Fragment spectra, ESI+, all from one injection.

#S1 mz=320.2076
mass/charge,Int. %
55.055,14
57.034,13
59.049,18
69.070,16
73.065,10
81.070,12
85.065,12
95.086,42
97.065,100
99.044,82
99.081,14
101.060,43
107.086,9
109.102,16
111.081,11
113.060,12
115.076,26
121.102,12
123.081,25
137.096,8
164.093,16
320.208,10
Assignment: C15H30NO6+; most likely C15H26O6 as [M+NH4]+. No structure assigned. Retention time: 303 s.
Annotated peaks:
  320.208 precursor
  164.093 C6H14NO4+ (C9H16O2 lost)
  137.096 C9H13O+ (C6H17NO5 lost)
  123.081 C8H11O+ (C7H19NO5 lost)
  121.102 C9H13+ (C6H17NO6 lost)
  115.076 C6H11O2+
  113.060 C6H9O2+
  111.081 C7H11O+
  109.102 C8H13+
  107.086 C8H11+
  101.060 C5H9O2+
  99.081 C6H11O+
  99.044 C5H7O2+
  97.065 C6H9O+
  95.086 C7H11+
  85.065 C5H9O+
  81.070 C6H9+
  73.065 C4H9O+
  69.070 C5H9+
  59.049 C3H7O+
  57.034 C3H5O+
  55.055 C4H7+
Chance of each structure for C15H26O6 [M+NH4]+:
  CC1(C)OCC(C2OC(C)(C)OC2C2COC(C)(C)O2)O1, p=0.23
  CC1(C)OCC(C2OC(C)(C)OC3COC(C)(C)OC32)O1, p=0.04
  something else, p=0.73

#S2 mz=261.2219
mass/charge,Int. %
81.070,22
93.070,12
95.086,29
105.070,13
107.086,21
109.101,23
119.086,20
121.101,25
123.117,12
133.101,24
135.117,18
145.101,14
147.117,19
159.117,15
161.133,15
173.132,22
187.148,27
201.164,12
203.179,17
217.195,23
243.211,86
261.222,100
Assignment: Composition C18H29O+; not identified further. Retention time: 304 s.
Annotated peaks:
  261.222 precursor
  243.211 C18H27+ (H2O lost)
  217.195 C16H25+ (C2H4O lost)
  203.179 C15H23+ (C3H6O lost)
  201.164 C15H21+ (C3H8O lost)
  187.148 C14H19+ (C4H10O lost)
  173.132 C13H17+ (C5H12O lost)
  161.133 C12H17+ (C6H12O lost)
  159.117 C12H15+ (C6H14O lost)
  147.117 C11H15+ (C7H14O lost)
  145.101 C11H13+ (C7H16O lost)
  135.117 C10H15+ (C8H14O lost)
  133.101 C10H13+ (C8H16O lost)
  123.117 C9H15+ (C9H14O lost)
  121.101 C9H13+ (C9H16O lost)
  119.086 C9H11+ (C9H18O lost)
  109.101 C8H13+ (C10H16O lost)
  107.086 C8H11+ (C10H18O lost)
  105.070 C8H9+ (C10H20O lost)
  95.086 C7H11+ (C11H18O lost)
  93.070 C7H9+ (C11H20O lost)
  81.070 C6H9+ (C12H20O lost)

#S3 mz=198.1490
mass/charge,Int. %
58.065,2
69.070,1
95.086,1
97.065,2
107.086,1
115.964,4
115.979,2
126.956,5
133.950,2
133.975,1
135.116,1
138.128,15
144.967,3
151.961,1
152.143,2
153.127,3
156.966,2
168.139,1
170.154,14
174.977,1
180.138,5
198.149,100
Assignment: Composition C11H20NO2+; not identified further. Retention time: 305 s.
Annotated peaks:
  198.149 precursor
  180.138 C11H18NO+ (H2O lost)
  170.154 C10H20NO+ (CO lost)
  168.139 C10H18NO+ (CH2O lost)
  153.127 C10H17O+ (CH3NO lost)
  152.143 C10H18N+ (CH2O2 lost)
  138.128 C9H16N+ (C2H4O2 lost)
  135.116 C10H15+ (CH5NO2 lost)
  107.086 C8H11+ (C3H9NO2 lost)
  97.065 C6H9O+ (C5H11NO lost)
  95.086 C7H11+ (C4H9NO2 lost)
  69.070 C5H9+ (C6H11NO2 lost)
  58.065 C3H8N+ (C8H12O2 lost)

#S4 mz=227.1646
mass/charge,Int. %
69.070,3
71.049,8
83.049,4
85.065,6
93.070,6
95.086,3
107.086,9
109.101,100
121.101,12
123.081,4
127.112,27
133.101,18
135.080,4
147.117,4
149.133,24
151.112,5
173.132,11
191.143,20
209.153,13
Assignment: C13H23O3+; most likely C13H22O3 as [M+H]+. No structure assigned. Retention time: 307 s.
Annotated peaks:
  209.153 C13H21O2+ (H2O lost)
  191.143 C13H19O+ (2 H2O lost)
  173.132 C13H17+ (3 H2O lost)
  151.112 C10H15O+ (C3H8O2 lost)
  149.133 C11H17+ (C2H6O3 lost)
  133.101 C10H13+ (C3H10O3 lost)
  127.112 C8H15O+ (C5H8O2 lost)
  121.101 C9H13+ (C4H10O3 lost)
  109.101 C8H13+ (C5H10O3 lost)
  107.086 C8H11+ (C5H12O3 lost)
  93.070 C7H9+ (C6H14O3 lost)
  85.065 C5H9O+ (C8H14O2 lost)
  71.049 C4H7O+ (C9H16O2 lost)

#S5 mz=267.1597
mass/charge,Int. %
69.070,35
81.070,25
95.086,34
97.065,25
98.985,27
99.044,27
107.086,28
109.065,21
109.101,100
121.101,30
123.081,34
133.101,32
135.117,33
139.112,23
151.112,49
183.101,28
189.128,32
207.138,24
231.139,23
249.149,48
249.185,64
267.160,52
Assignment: Composition C15H23O4+; not identified further. Retention time: 308 s.
Annotated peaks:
  267.160 precursor
  249.149 C15H21O3+ (H2O lost)
  231.139 C15H19O2+ (2 H2O lost)
  207.138 C13H19O2+ (C2H4O2 lost)
  189.128 C13H17O+ (C2H6O3 lost)
  183.101 C10H15O3+ (C5H8O lost)
  151.112 C10H15O+ (C5H8O3 lost)
  139.112 C9H15O+ (C6H8O3 lost)
  135.117 C10H15+ (C5H8O4 lost)
  133.101 C10H13+ (C5H10O4 lost)
  123.081 C8H11O+ (C7H12O3 lost)
  121.101 C9H13+ (C6H10O4 lost)
  109.101 C8H13+ (C7H10O4 lost)
  109.065 C7H9O+ (C8H14O3 lost)
  107.086 C8H11+ (C7H12O4 lost)
  99.044 C5H7O2+ (C10H16O2 lost)
  97.065 C6H9O+ (C9H14O3 lost)
  95.086 C7H11+ (C8H12O4 lost)
  81.070 C6H9+ (C9H14O4 lost)
  69.070 C5H9+ (C10H14O4 lost)

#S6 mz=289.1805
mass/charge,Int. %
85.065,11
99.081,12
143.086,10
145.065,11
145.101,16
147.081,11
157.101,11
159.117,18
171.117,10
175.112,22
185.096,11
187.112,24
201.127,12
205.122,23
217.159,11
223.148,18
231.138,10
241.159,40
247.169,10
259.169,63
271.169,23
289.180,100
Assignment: Composition C18H25O3+; not identified further. Retention time: 309 s.
Annotated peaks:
  289.180 precursor
  271.169 C18H23O2+ (H2O lost)
  259.169 C17H23O2+ (CH2O lost)
  247.169 C16H23O2+ (C2H2O lost)
  241.159 C17H21O+ (CH4O2 lost)
  231.138 C15H19O2+ (C3H6O lost)
  223.148 C17H19+ (CH6O3 lost)
  217.159 C15H21O+ (C3H4O2 lost)
  205.122 C13H17O2+ (C5H8O lost)
  201.127 C14H17O+ (C4H8O2 lost)
  187.112 C13H15O+ (C5H10O2 lost)
  185.096 C13H13O+ (C5H12O2 lost)
  175.112 C12H15O+ (C6H10O2 lost)
  171.117 C13H15+ (C5H10O3 lost)
  159.117 C12H15+ (C6H10O3 lost)
  157.101 C12H13+ (C6H12O3 lost)
  147.081 C10H11O+ (C8H14O2 lost)
  145.101 C11H13+ (C7H12O3 lost)
  145.065 C10H9O+ (C8H16O2 lost)
  143.086 C11H11+ (C7H14O3 lost)
  99.081 C6H11O+ (C12H14O2 lost)
  85.065 C5H9O+

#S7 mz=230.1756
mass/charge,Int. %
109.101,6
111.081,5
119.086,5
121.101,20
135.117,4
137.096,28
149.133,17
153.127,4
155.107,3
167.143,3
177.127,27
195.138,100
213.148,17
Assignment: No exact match. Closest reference: 2-((1S)-1-Hydroxypentyl)-4-methoxy-2,3-dihydropyran-6-one, CCCCC(O)C1CC(OC)=CC(=O)O1 ([M+NH4]+ 232.1543), shifted by -1.9793 (+CH2 -O). So [M+NH4]+ of C12H20O3. The link is tentative. Retention time: 310 s.
Annotated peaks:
  213.148 C12H21O3+ (NH3 lost)
  195.138 C12H19O2+ (H2O + NH3 lost)
  177.127 C12H17O+ (2 H2O + NH3 lost)
  167.143 C11H19O+ (CH5NO2 lost)
  155.107 C9H15O2+ (C3H9NO lost)
  153.127 C10H17O+ (C2H7NO2 lost)
  149.133 C11H17+ (CH7NO3 lost)
  137.096 C9H13O+ (C3H11NO2 lost)
  135.117 C10H15+ (C2H9NO3 lost)
  121.101 C9H13+ (C3H11NO3 lost)
  119.086 C9H11+ (C3H13NO3 lost)
  111.081 C7H11O+ (C5H13NO2 lost)
  109.101 C8H13+ (C4H11NO3 lost)

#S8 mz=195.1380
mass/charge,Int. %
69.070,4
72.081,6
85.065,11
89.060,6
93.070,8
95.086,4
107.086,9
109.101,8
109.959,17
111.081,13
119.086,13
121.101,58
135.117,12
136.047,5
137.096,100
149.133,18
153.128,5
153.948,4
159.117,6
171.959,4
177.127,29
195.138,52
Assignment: Composition C12H19O2+; not identified further. Retention time: 310 s.
Annotated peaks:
  195.138 precursor
  177.127 C12H17O+ (H2O lost)
  159.117 C12H15+ (2 H2O lost)
  153.128 C10H17O+ (C2H2O lost)
  149.133 C11H17+ (CH2O2 lost)
  137.096 C9H13O+ (C3H6O lost)
  135.117 C10H15+ (C2H4O2 lost)
  121.101 C9H13+ (C3H6O2 lost)
  119.086 C9H11+ (C3H8O2 lost)
  111.081 C7H11O+ (C5H8O lost)
  109.101 C8H13+ (C4H6O2 lost)
  107.086 C8H11+ (C4H8O2 lost)
  95.086 C7H11+ (C5H8O2 lost)
  93.070 C7H9+ (C5H10O2 lost)
  85.065 C5H9O+ (C7H10O lost)

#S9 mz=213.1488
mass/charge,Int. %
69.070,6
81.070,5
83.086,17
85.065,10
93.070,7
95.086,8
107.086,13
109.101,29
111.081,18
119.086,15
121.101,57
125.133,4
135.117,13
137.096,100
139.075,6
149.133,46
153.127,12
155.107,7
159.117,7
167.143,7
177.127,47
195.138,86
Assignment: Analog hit: 2-((1S)-1-Hydroxypentyl)-4-methoxy-2,3-dihydropyran-6-one | CCCCC(O)C1CC(OC)=CC(=O)O1 | [M+H]+ | delta -1.9793 | +CH2 -O. So [M+H]+ of C12H20O3. The formula is firmer than the structure. May be an in-source fragment of S7. Retention time: 311 s.
Annotated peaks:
  195.138 C12H19O2+ (H2O lost)
  177.127 C12H17O+ (2 H2O lost)
  167.143 C11H19O+ (CH2O2 lost)
  155.107 C9H15O2+ (C3H6O lost)
  153.127 C10H17O+ (C2H4O2 lost)
  149.133 C11H17+ (CH2O2 + H2O lost)
  139.075 C8H11O2+ (C4H10O lost)
  137.096 C9H13O+ (C3H8O2 lost)
  135.117 C10H15+ (C2H6O3 lost)
  121.101 C9H13+ (C3H8O3 lost)
  119.086 C9H11+ (C3H10O3 lost)
  111.081 C7H11O+ (C5H10O2 lost)
  109.101 C8H13+ (C4H8O3 lost)
  107.086 C8H11+ (C4H10O3 lost)
  95.086 C7H11+ (C5H10O3 lost)
  93.070 C7H9+ (C5H12O3 lost)
  85.065 C5H9O+ (C7H12O2 lost)
  83.086 C6H11+ (C6H10O3 lost)
  81.070 C6H9+ (C6H12O3 lost)
  69.070 C5H9+ (C7H12O3 lost)

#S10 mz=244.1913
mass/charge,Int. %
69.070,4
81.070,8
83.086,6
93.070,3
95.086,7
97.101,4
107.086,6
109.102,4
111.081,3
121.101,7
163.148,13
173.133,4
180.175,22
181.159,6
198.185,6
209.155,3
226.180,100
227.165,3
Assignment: C13H26NO3+; most likely C13H25NO3 as [M+H]+. No structure assigned. Class: Fatty Acyls. Retention time: 314 s.
Annotated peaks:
  226.180 C13H24NO2+ (H2O lost)
  198.185 C12H24NO+ (CH2O2 lost)
  181.159 C12H21O+ (CH5NO2 lost)
  180.175 C12H22N+ (CH2O2 + H2O lost)
  173.133 C13H17+ (H9NO3 lost)
  163.148 C12H19+ (CH7NO3 lost)
  121.101 C9H13+ (C4H13NO3 lost)
  107.086 C8H11+ (C5H15NO3 lost)
  97.101 C7H13+ (C6H13NO3 lost)
  95.086 C7H11+ (C6H15NO3 lost)
  83.086 C6H11+ (C7H15NO3 lost)
  81.070 C6H9+ (C7H17NO3 lost)
Chance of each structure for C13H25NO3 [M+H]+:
  13-amino-13-oxotridecanoic acid, NC(=O)CCCCCCCCCCCC(=O)O (in silico), p=0.21
  something else, p=0.79

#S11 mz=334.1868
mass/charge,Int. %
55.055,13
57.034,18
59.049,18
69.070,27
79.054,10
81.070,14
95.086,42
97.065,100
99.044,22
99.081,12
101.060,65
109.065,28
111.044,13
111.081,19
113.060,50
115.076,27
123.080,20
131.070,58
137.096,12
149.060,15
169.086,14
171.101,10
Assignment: C15H28NO7+; most likely C15H24O7 as [M+NH4]+. No structure assigned. Retention time: 315 s.
Annotated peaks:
  171.101 C9H15O3+ (C6H13NO4 lost)
  169.086 C9H13O3+ (C6H15NO4 lost)
  149.060 C9H9O2+ (C6H19NO5 lost)
  137.096 C9H13O+ (C6H15NO6 lost)
  131.070 C6H11O3+
  123.080 C8H11O+
  115.076 C6H11O2+
  113.060 C6H9O2+
  111.081 C7H11O+
  111.044 C6H7O2+
  109.065 C7H9O+
  101.060 C5H9O2+
  99.081 C6H11O+
  99.044 C5H7O2+
  97.065 C6H9O+
  95.086 C7H11+
  81.070 C6H9+
  79.054 C6H7+
  69.070 C5H9+
  59.049 C3H7O+
  57.034 C3H5O+
  55.055 C4H7+
Chance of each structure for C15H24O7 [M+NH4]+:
  CC1(C)OCC(C2OC(C)(C)OC2C2OC(C)(C)OC2=O)O1, p=0.11
  something else, p=0.89

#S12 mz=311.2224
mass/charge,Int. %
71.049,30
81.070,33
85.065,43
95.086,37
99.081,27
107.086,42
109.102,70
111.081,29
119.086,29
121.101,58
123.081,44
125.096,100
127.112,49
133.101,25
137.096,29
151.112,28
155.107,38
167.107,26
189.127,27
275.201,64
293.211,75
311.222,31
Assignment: Composition C18H31O4+; not identified further. Retention time: 315 s.
Annotated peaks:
  311.222 precursor
  293.211 C18H29O3+ (H2O lost)
  275.201 C18H27O2+ (2 H2O lost)
  167.107 C10H15O2+ (C8H16O2 lost)
  155.107 C9H15O2+ (C9H16O2 lost)
  151.112 C10H15O+ (C8H16O3 lost)
  137.096 C9H13O+ (C9H18O3 lost)
  133.101 C10H13+ (C8H18O4 lost)
  127.112 C8H15O+ (C10H16O3 lost)
  125.096 C8H13O+ (C10H18O3 lost)
  123.081 C8H11O+ (C10H20O3 lost)
  121.101 C9H13+ (C9H18O4 lost)
  119.086 C9H11+ (C9H20O4 lost)
  111.081 C7H11O+
  109.102 C8H13+
  107.086 C8H11+
  99.081 C6H11O+
  95.086 C7H11+
  85.065 C5H9O+
  81.070 C6H9+
  71.049 C4H7O+

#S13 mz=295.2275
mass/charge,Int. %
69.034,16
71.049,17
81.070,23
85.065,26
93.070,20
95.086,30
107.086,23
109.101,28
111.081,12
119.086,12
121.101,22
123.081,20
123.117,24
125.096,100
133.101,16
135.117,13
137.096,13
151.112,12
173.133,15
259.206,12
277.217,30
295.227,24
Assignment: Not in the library, but it fragments like 1-methyl-4-(6-methylhept-5-en-2-yl)-2,3-dioxabicyclo[2.2.2]oct-5-ene (CC(C)=CCCC(C)C12C=CC(C)(CC1)OO2) offset by +58.0419 = +C3H6O. Formula C18H30O3, [M+H]+. Treat the relationship as a lead only. Retention time: 316 s.
Annotated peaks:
  295.227 precursor
  277.217 C18H29O2+ (H2O lost)
  259.206 C18H27O+ (2 H2O lost)
  151.112 C10H15O+ (C8H16O2 lost)
  137.096 C9H13O+ (C9H18O2 lost)
  135.117 C10H15+ (C8H16O3 lost)
  133.101 C10H13+ (C8H18O3 lost)
  125.096 C8H13O+ (C10H18O2 lost)
  123.117 C9H15+ (C9H16O3 lost)
  123.081 C8H11O+ (C10H20O2 lost)
  121.101 C9H13+ (C9H18O3 lost)
  119.086 C9H11+ (C9H20O3 lost)
  111.081 C7H11O+ (C11H20O2 lost)
  109.101 C8H13+ (C10H18O3 lost)
  107.086 C8H11+ (C10H20O3 lost)
  95.086 C7H11+
  93.070 C7H9+
  85.065 C5H9O+
  81.070 C6H9+
  71.049 C4H7O+

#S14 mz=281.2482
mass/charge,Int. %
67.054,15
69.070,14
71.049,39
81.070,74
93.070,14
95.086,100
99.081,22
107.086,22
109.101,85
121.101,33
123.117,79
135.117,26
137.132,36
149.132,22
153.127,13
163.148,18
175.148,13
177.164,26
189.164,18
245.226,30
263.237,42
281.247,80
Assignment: Composition C18H33O2+; not identified further. Retention time: 316 s.
Annotated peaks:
  281.247 precursor
  263.237 C18H31O+ (H2O lost)
  245.226 C18H29+ (2 H2O lost)
  177.164 C13H21+ (C5H12O2 lost)
  163.148 C12H19+ (C6H14O2 lost)
  153.127 C10H17O+ (C8H16O lost)
  149.132 C11H17+ (C7H16O2 lost)
  137.132 C10H17+ (C8H16O2 lost)
  135.117 C10H15+ (C8H18O2 lost)
  123.117 C9H15+ (C9H18O2 lost)
  121.101 C9H13+ (C9H20O2 lost)
  109.101 C8H13+ (C10H20O2 lost)
  107.086 C8H11+ (C10H22O2 lost)
  99.081 C6H11O+ (C12H22O lost)
  95.086 C7H11+ (C11H22O2 lost)
  93.070 C7H9+ (C11H24O2 lost)
  81.070 C6H9+
  71.049 C4H7O+
  69.070 C5H9+
  67.054 C5H7+

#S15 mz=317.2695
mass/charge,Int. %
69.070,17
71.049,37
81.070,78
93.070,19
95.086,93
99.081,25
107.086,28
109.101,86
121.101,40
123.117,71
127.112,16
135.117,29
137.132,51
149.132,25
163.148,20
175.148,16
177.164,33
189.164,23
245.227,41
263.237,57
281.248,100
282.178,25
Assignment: C18H37O4+; most likely C18H36O4 as [M+H]+. No structure assigned. Retention time: 317 s.
Annotated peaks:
  281.248 C18H33O2+ (2 H2O lost)
  263.237 C18H31O+ (3 H2O lost)
  245.227 C18H29+ (H8O4 lost)
  163.148 C12H19+ (C6H18O4 lost)
  149.132 C11H17+ (C7H20O4 lost)
  137.132 C10H17+ (C8H20O4 lost)
  135.117 C10H15+ (C8H22O4 lost)
  127.112 C8H15O+ (C10H22O3 lost)
  123.117 C9H15+ (C9H22O4 lost)
  121.101 C9H13+ (C9H24O4 lost)
  109.101 C8H13+
  107.086 C8H11+
  99.081 C6H11O+
  95.086 C7H11+
  93.070 C7H9+
  81.070 C6H9+
  71.049 C4H7O+
  69.070 C5H9+

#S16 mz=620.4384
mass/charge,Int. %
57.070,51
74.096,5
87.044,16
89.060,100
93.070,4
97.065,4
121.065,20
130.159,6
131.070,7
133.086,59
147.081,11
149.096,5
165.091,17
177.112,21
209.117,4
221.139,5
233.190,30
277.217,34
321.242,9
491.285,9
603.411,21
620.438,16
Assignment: Composition C32H62NO10+; not identified further. Retention time: 318 s.
Annotated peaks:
  620.438 precursor
  603.411 C32H59O10+ (NH3 lost)
  491.285 C24H43O10+ (C8H19N lost)
  321.242 C20H33O3+
  277.217 C18H29O2+
  233.190 C16H25O+
  221.139 C10H21O5+
  209.117 C12H17O3+
  177.112 C8H17O4+
  165.091 C10H13O2+
  149.096 C10H13O+
  147.081 C10H11O+
  133.086 C6H13O3+
  131.070 C6H11O3+
  121.065 C8H9O+
  97.065 C6H9O+
  89.060 C4H9O2+
  87.044 C4H7O2+
  57.070 C4H9+

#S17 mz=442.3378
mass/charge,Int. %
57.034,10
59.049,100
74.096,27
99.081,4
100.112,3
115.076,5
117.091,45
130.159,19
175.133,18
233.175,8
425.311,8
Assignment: Composition C21H48NO8+; not identified further. Class: Organooxygen compounds. Retention time: 319 s.
Annotated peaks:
  425.311 C21H45O8+ (NH3 lost)
  233.175 C12H25O4+
  175.133 C9H19O3+
  117.091 C6H13O2+
  115.076 C6H11O2+
  59.049 C3H7O+
  57.034 C3H5O+

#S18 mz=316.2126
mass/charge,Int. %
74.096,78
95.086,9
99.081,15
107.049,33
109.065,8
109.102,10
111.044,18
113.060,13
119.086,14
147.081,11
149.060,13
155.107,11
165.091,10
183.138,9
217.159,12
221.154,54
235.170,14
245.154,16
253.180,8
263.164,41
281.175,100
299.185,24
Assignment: Composition C16H30NO5+; not identified further. Retention time: 319 s.
Annotated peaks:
  299.185 C16H27O5+ (NH3 lost)
  281.175 C16H25O4+ (H2O + NH3 lost)
  263.164 C16H23O3+ (2 H2O + NH3 lost)
  253.180 C15H25O3+ (CH5NO2 lost)
  245.154 C16H21O2+ (H9NO3 lost)
  235.170 C15H23O2+ (CH7NO3 lost)
  221.154 C14H21O2+ (C2H9NO3 lost)
  217.159 C15H21O+ (CH9NO4 lost)
  183.138 C11H19O2+ (C5H11NO3 lost)
  165.091 C10H13O2+ (C6H17NO3 lost)
  155.107 C9H15O2+ (C7H15NO3 lost)
  149.060 C9H9O2+ (C7H21NO3 lost)
  147.081 C10H11O+ (C6H19NO4 lost)
  119.086 C9H11+ (C7H19NO5 lost)
  113.060 C6H9O2+
  111.044 C6H7O2+
  109.102 C8H13+
  109.065 C7H9O+
  107.049 C7H7O+
  99.081 C6H11O+
  95.086 C7H11+

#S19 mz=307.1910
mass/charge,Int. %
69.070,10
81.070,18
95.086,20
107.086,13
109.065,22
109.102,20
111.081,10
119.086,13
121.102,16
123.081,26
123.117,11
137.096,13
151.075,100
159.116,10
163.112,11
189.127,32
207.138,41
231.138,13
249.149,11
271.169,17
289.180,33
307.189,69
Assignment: Composition C18H27O4+; not identified further. Retention time: 320 s.
Annotated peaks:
  307.189 precursor
  289.180 C18H25O3+ (H2O lost)
  271.169 C18H23O2+ (2 H2O lost)
  249.149 C15H21O3+ (C3H6O lost)
  231.138 C15H19O2+ (C3H8O2 lost)
  207.138 C13H19O2+ (C5H8O2 lost)
  189.127 C13H17O+ (C5H10O3 lost)
  163.112 C11H15O+ (C7H12O3 lost)
  159.116 C12H15+ (C6H12O4 lost)
  151.075 C9H11O2+ (C9H16O2 lost)
  137.096 C9H13O+ (C9H14O3 lost)
  123.117 C9H15+ (C9H12O4 lost)
  123.081 C8H11O+ (C10H16O3 lost)
  121.102 C9H13+ (C9H14O4 lost)
  119.086 C9H11+ (C9H16O4 lost)
  111.081 C7H11O+ (C11H16O3 lost)
  109.102 C8H13+ (C10H14O4 lost)
  109.065 C7H9O+ (C11H18O3 lost)
  107.086 C8H11+
  95.086 C7H11+
  81.070 C6H9+
  69.070 C5H9+

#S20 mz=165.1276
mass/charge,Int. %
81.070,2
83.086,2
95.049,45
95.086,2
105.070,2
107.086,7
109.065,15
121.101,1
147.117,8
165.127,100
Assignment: Level 3: related to the [M+H]+ ion of Cashmeran, CC1C(C)(C)C2=C(C(=O)CCC2)C1(C)C, with -C3H6 (-42.0470 Da). Likely C11H16O, observed as [M+H]+. The formula is firmer than the structure. Retention time: 320 s.
Annotated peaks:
  165.127 precursor
  147.117 C11H15+ (H2O lost)
  121.101 C9H13+ (C2H4O lost)
  109.065 C7H9O+ (C4H8 lost)
  107.086 C8H11+ (C3H6O lost)
  105.070 C8H9+ (C3H8O lost)
  95.086 C7H11+ (C4H6O lost)
  95.049 C6H7O+ (C5H10 lost)
  81.070 C6H9+ (C5H8O lost)

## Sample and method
Source given for the study: Cyanobacteria
Acquired on: Q Exactive
Preparation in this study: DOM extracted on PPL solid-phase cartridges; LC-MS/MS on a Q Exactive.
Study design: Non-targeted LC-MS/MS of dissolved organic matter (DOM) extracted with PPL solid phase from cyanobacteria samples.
Material: dissolved organic matter PPL extract
Extract: PPL solid phase extraction
Dataset: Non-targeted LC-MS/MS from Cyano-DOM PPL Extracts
